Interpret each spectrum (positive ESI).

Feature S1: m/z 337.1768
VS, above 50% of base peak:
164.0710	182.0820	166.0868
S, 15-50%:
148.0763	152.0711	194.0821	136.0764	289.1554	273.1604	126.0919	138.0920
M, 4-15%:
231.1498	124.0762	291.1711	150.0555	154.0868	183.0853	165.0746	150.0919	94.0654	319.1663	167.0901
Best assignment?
Likely formula C17H24N2O5 ([M+H]+, ion C17H25N2O5+). Estimated probability 0.81. RT = 3.0 min.
Fragment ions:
- 94.0654: C6H8N+
- 124.0762: C7H10NO+
- 126.0919: C7H12NO+
- 136.0764: C8H10NO+
- 138.0920: C8H12NO+
- 148.0763: C9H10NO+
- 150.0555: C8H8NO2+
- 150.0919: C9H12NO+
- 152.0711: C8H10NO2+
- 154.0868: C8H12NO2+
- 164.0710: C9H10NO2+
- 166.0868: C9H12NO2+
- 182.0820: C9H12NO3+
- 194.0821: C10H12NO3+
- 231.1498: C14H19N2O+
- 273.1604: C16H21N2O2+ (loss of CH2O2 + H2O)
- 289.1554: C16H21N2O3+ (loss of CH4O2)
- 291.1711: C16H23N2O3+ (loss of CH2O2)
- 319.1663: C17H23N2O4+ (loss of H2O)

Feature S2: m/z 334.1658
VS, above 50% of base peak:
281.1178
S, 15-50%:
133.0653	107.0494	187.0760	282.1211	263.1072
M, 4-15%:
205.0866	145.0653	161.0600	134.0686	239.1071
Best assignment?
Likely formula C18H20O5 ([M+NH4]+, ion C18H24NO5+). Estimated probability 0.97. RT = 3.0 min.
Fragment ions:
- 107.0494: C7H7O+
- 133.0653: C9H9O+
- 145.0653: C10H9O+
- 161.0600: C10H9O2+
- 187.0760: C12H11O2+
- 205.0866: C12H13O3+
- 239.1071: C16H15O2+ (loss of C2H9NO3)
- 263.1072: C18H15O2+ (loss of H9NO3)
- 281.1178: C18H17O3+ (loss of 2 H2O + NH3)

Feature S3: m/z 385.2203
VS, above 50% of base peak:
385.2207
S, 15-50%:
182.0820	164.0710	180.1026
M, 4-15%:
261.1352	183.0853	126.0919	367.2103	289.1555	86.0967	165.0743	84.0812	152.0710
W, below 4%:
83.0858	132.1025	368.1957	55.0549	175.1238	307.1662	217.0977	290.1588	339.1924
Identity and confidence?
C16H29N6O5+ fits the precursor and fragments; [M+H]+ of C16H28N6O5. Structure not assigned. RT = 3.1 min.
Fragment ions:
- 55.0549: C4H7+
- 83.0858: C6H11+
- 84.0812: C5H10N+
- 86.0967: C5H12N+
- 126.0919: C7H12NO+
- 132.1025: C6H14NO2+
- 152.0710: C8H10NO2+
- 164.0710: C9H10NO2+
- 175.1238: C11H15N2+
- 180.1026: C10H14NO2+
- 182.0820: C9H12NO3+
- 261.1352: C13H17N4O2+
- 367.2103: C16H27N6O4+ (loss of H2O)
- 385.2207: precursor

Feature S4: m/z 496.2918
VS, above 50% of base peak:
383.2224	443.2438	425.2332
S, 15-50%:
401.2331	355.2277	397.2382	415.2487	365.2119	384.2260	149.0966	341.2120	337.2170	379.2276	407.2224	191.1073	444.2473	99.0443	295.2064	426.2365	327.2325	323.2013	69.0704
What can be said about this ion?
Likely formula C26H38O8 ([M+NH4]+, ion C26H42NO8+). Estimated probability 0.97. RT = 3.1 min.
Fragment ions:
- 69.0704: C5H9+
- 99.0443: C5H7O2+
- 149.0966: C10H13O+
- 191.1073: C12H15O2+
- 327.2325: C22H31O2+
- 337.2170: C23H29O2+
- 355.2277: C23H31O3+
- 365.2119: C24H29O3+
- 379.2276: C25H31O3+
- 383.2224: C24H31O4+
- 397.2382: C25H33O4+ (loss of CH9NO4)
- 401.2331: C24H33O5+ (loss of C2H9NO3)
- 407.2224: C26H31O4+ (loss of H11NO4)
- 415.2487: C25H35O5+ (loss of CH7NO3)
- 425.2332: C26H33O5+ (loss of H9NO3)
- 443.2438: C26H35O6+ (loss of 2 H2O + NH3)
Ranked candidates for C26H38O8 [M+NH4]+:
- 11% C=C1CC2C(C)(CCC(=O)O)C(C(C)(C)O)CCC2(C)C2C(=O)OC(C)(C(=O)OC)C(=O)C12C
- 6% C=C1CC2C(C)(CCC(=O)O)C(C(C)(C)O)CCC2(C)C2(C(=O)OC)C(=O)C(C)(O)C(=O)C12C
- 83% something else

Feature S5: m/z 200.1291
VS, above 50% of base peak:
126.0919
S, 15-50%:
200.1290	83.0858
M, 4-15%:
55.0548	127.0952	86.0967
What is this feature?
Likely formula C10H17NO3 ([M+H]+, ion C10H18NO3+). Estimated probability 0.96. RT = 3.1 min.
Fragment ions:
- 55.0548: C4H7+
- 83.0858: C6H11+
- 86.0967: C5H12N+
- 126.0919: C7H12NO+ (loss of C3H6O2)
- 200.1290: precursor

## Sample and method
Species: Homo sapiens
MS platform: Q Exactive
Sample metadata: extract: methanol-water (1:1); material form: lyophilized; treatment: vegan diet; method: Q Exactive, C18 reverse phase, positive mode; material: feces
Title: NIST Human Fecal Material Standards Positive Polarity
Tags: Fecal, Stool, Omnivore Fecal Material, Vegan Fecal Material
